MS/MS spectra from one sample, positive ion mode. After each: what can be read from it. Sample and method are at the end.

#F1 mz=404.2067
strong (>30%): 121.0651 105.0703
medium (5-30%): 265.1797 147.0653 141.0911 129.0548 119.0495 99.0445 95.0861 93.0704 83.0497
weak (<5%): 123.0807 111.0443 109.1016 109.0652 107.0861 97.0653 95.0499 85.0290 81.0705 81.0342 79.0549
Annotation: Ion C22H30NO6+, likely [M+NH4]+ of C22H26O6; structure open. Confidence 0.92. Retention time: 9.0 min.
Structure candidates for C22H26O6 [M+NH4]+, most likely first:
  Cc1ccc(C2OC3COC(c4ccc(C)cc4)OC3C(C(O)CO)O2)cc1 0.47
  Cc1ccc(C2OCC(C(O)C(O)C3COC(c4ccc(C)cc4)O3)O2)cc1 0.09
  Cc1ccccc1C1OC2COC(c3ccccc3C)OC2C(C(O)CO)O1 0.04
  Cc1ccc(C2OCC(C3OC(c4ccc(C)cc4)OC3C(O)CO)O2)cc1 0.03
  something else 0.37
Fragment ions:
  147.0653 C6H11O4+
  141.0911 C8H13O2+
  129.0548 C6H9O3+
  121.0651 C8H9O+
  119.0495 C8H7O+
  111.0443 C6H7O2+
  109.1016 C8H13+
  109.0652 C7H9O+
  105.0703 C8H9+
  99.0445 C5H7O2+
  95.0861 C7H11+
  93.0704 C7H9+
  83.0497 C5H7O+
  81.0705 C6H9+

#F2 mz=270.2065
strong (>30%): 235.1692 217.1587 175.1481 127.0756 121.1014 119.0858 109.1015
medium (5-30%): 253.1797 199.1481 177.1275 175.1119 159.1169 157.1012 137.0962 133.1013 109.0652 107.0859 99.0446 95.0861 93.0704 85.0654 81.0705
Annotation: Ion C15H28NO3+, likely [M+NH4]+ of C15H24O3; structure open. Confidence 0.98. Retention time: 9.0 min.
Fragment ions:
  253.1797 C15H25O3+ (NH3 lost)
  235.1692 C15H23O2+ (H2O + NH3 lost)
  217.1587 C15H21O+ (2 H2O + NH3 lost)
  199.1481 C15H19+ (H9NO3 lost)
  177.1275 C12H17O+ (C3H11NO2 lost)
  175.1481 C13H19+ (C2H9NO3 lost)
  175.1119 C12H15O+ (C3H13NO2 lost)
  159.1169 C12H15+
  157.1012 C12H13+
  137.0962 C9H13O+
  133.1013 C10H13+
  127.0756 C7H11O2+
  119.0858 C9H11+
  109.1015 C8H13+
  109.0652 C7H9O+
  107.0859 C8H11+
  99.0446 C5H7O2+
  95.0861 C7H11+
  93.0704 C7H9+
  85.0654 C5H9O+
  81.0705 C6H9+

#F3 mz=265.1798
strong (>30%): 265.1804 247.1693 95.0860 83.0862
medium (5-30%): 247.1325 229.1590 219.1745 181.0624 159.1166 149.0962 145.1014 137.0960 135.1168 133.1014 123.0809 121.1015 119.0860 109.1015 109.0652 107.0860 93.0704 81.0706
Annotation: Ion formula C16H25O3+; adduct and structure open. Confidence 1.00. Retention time: 9.1 min.
Fragment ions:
  265.1804 C16H25O3+ precursor
  247.1693 C16H23O2+ (H2O lost)
  229.1590 C16H21O+ (2 H2O lost)
  219.1745 C15H23O+ (CH2O2 lost)
  159.1166 C12H15+
  149.0962 C10H13O+
  145.1014 C11H13+
  137.0960 C9H13O+
  135.1168 C10H15+
  133.1014 C10H13+
  119.0860 C9H11+
  109.1015 C8H13+
  109.0652 C7H9O+
  107.0860 C8H11+
  95.0860 C7H11+
  93.0704 C7H9+
  83.0862 C6H11+
  81.0706 C6H9+

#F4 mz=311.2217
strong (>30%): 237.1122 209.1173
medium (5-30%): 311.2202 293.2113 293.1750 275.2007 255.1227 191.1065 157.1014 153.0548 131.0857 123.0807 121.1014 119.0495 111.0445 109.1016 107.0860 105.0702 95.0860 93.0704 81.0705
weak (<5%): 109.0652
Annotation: Ion formula C18H31O4+; adduct and structure open. Confidence 0.99. Retention time: 9.2 min.
Fragment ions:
  311.2202 C18H31O4+ precursor
  293.2113 C18H29O3+ (H2O lost)
  275.2007 C18H27O2+ (2 H2O lost)
  209.1173 C12H17O3+
  157.1014 C12H13+
  153.0548 C8H9O3+
  131.0857 C10H11+
  119.0495 C8H7O+
  111.0445 C6H7O2+
  109.1016 C8H13+
  109.0652 C7H9O+
  107.0860 C8H11+
  105.0702 C8H9+
  95.0860 C7H11+
  93.0704 C7H9+
  81.0705 C6H9+

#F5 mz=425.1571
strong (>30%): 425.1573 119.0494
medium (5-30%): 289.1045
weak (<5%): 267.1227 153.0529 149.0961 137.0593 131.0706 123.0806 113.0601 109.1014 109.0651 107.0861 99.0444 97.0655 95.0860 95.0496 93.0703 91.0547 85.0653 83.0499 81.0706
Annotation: Ion C22H26NaO7+, likely [M+Na]+ of C22H26O7; structure open. Likely class: Benzene and substituted derivatives. Confidence 0.93. Retention time: 8.6 min.
Fragment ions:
  425.1573 C22H26NaO7+ precursor
  119.0494 C8H7O+
  113.0601 C6H9O2+

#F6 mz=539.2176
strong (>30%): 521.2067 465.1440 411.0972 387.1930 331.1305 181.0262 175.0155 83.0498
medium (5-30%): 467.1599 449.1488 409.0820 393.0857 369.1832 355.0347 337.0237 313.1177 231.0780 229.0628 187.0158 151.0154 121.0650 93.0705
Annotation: Formula only (level 4): C25H27FN8O5, [M+H]+. Retention time: 8.4 min.
Fragment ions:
  521.2067 C25H26FN8O4+ (H2O lost)
  467.1599 C21H20FN8O4+ (C4H8O lost)
  465.1440 C21H18FN8O4+ (C4H10O lost)
  449.1488 C21H18FN8O3+ (C4H10O2 lost)
  411.0972 C17H12FN8O4+
  409.0820 C17H10FN8O4+
  393.0857 C17H10FN8O3+
  229.0628 C9H10FN2O4+
  187.0158 C6H4FN2O4+
  181.0262 C4H6FN2O5+
  175.0155 C5H4FN2O4+
  151.0154 C3H4FN2O4+
  121.0650 C8H9O+
  83.0498 C5H7O+

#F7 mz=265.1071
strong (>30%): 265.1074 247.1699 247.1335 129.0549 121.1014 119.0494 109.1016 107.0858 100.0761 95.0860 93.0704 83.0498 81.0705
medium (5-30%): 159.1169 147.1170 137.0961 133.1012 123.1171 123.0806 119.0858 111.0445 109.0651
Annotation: Ion formula C14H17O5+; adduct and structure open. This ion alone may not settle the call. Confidence 0.93. Retention time: 8.9 min.
Fragment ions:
  265.1074 C14H17O5+ precursor
  159.1169 C12H15+
  147.1170 C11H15+
  137.0961 C9H13O+
  133.1012 C10H13+
  129.0549 C6H9O3+
  119.0858 C9H11+
  119.0494 C8H7O+
  111.0445 C6H7O2+
  109.1016 C8H13+
  109.0651 C7H9O+
  107.0858 C8H11+
  95.0860 C7H11+
  93.0704 C7H9+
  83.0498 C5H7O+
  81.0705 C6H9+

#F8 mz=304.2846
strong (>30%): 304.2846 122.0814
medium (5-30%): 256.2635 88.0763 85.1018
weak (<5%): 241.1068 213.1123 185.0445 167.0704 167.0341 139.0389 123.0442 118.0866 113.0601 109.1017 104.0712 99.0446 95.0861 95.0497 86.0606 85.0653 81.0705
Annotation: Ion formula C17H38NO3+; adduct and structure open. Confidence 0.96. Retention time: 9.0 min.
Fragment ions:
  304.2846 C17H38NO3+ precursor
  256.2635 C16H34NO+ (CH4O2 lost)
  122.0814 C4H12NO3+
  118.0866 C5H12NO2+
  88.0763 C4H10NO+
  86.0606 C4H8NO+
  85.1018 C6H13+

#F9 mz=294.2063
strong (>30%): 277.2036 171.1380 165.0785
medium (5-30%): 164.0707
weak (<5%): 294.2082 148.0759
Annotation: Ion C17H28NO3+, likely [M+H]+ of C17H27NO3; structure open. Confidence 0.87. Retention time: 8.6 min.
Fragment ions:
  294.2082 C17H28NO3+ precursor
  277.2036 C17H27NO2+•
  171.1380 C10H19O2+
  165.0785 C9H11NO2+•
  164.0707 C9H10NO2+

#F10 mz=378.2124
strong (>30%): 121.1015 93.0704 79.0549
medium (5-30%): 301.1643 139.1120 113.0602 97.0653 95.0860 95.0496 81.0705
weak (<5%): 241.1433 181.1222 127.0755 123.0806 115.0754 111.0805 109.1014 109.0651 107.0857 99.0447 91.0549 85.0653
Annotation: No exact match. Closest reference: [(2S,3R,4S,5S,6R)-3,4,5-trihydroxy-6-(hydroxymethyl)oxan-2-yl] (2E,6E)-8-hydroxy-2,6-dimethylocta-2,6-dienoate, CC(=CCO)CCC=C(C)C(=O)OC1OC(CO)C(O)C(O)C1O ([M+NH4]+ 364.1966), shifted by +14.0157 (+CH2). Ion C17H32NO8+, neutral C17H28O8. The link is tentative. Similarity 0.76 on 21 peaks. Retention time: 8.6 min.
Fragment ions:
  139.1120 C9H15O+
  113.0602 C6H9O2+
  111.0805 C7H11O+
  109.1014 C8H13+
  109.0651 C7H9O+
  107.0857 C8H11+
  99.0447 C5H7O2+
  97.0653 C6H9O+
  95.0860 C7H11+
  95.0496 C6H7O+
  93.0704 C7H9+
  91.0549 C7H7+
  85.0653 C5H9O+
  81.0705 C6H9+
  79.0549 C6H7+

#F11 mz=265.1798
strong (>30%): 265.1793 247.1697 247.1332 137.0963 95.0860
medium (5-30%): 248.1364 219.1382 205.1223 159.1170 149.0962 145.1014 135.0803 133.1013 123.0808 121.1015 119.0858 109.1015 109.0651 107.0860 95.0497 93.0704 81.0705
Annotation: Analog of 6-Oxocativic acid (CC1=CC(=O)C2C(C)(C)CCCC2(C)C1CCC(C)CC(=O)O); mass difference -56.0626, -C4H8. Likely C16H24O3, observed as [M+H]+. The formula is firmer than the structure. Retention time: 8.5 min.
Fragment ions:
  265.1793 C16H25O3+ precursor
  247.1697 C16H23O2+ (H2O lost)
  159.1170 C12H15+
  149.0962 C10H13O+
  145.1014 C11H13+
  137.0963 C9H13O+
  133.1013 C10H13+
  119.0858 C9H11+
  109.1015 C8H13+
  109.0651 C7H9O+
  107.0860 C8H11+
  95.0860 C7H11+
  95.0497 C6H7O+
  93.0704 C7H9+
  81.0705 C6H9+

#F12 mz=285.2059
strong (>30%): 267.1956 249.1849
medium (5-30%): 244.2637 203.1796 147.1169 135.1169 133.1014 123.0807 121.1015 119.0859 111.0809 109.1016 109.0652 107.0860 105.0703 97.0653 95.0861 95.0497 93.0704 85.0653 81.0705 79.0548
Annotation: Ion formula C16H29O4+; adduct and structure open. Confidence 1.00. Retention time: 9.1 min.
Fragment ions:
  267.1956 C16H27O3+ (H2O lost)
  249.1849 C16H25O2+ (2 H2O lost)
  203.1796 C15H23+ (CH6O4 lost)
  147.1169 C11H15+
  135.1169 C10H15+
  133.1014 C10H13+
  119.0859 C9H11+
  111.0809 C7H11O+
  109.1016 C8H13+
  109.0652 C7H9O+
  107.0860 C8H11+
  105.0703 C8H9+
  97.0653 C6H9O+
  95.0861 C7H11+
  95.0497 C6H7O+
  93.0704 C7H9+
  85.0653 C5H9O+
  81.0705 C6H9+
  79.0548 C6H7+

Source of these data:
Source given for the study: Lingulodinium
Acquired on: Q Exactive
Study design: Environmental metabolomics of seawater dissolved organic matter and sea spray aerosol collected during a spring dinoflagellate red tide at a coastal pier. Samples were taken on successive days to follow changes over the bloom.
Material: sea spray aerosol (PPL extracted)
Method: positive mode
Setting: coastal pier, red tide bloom
Dataset: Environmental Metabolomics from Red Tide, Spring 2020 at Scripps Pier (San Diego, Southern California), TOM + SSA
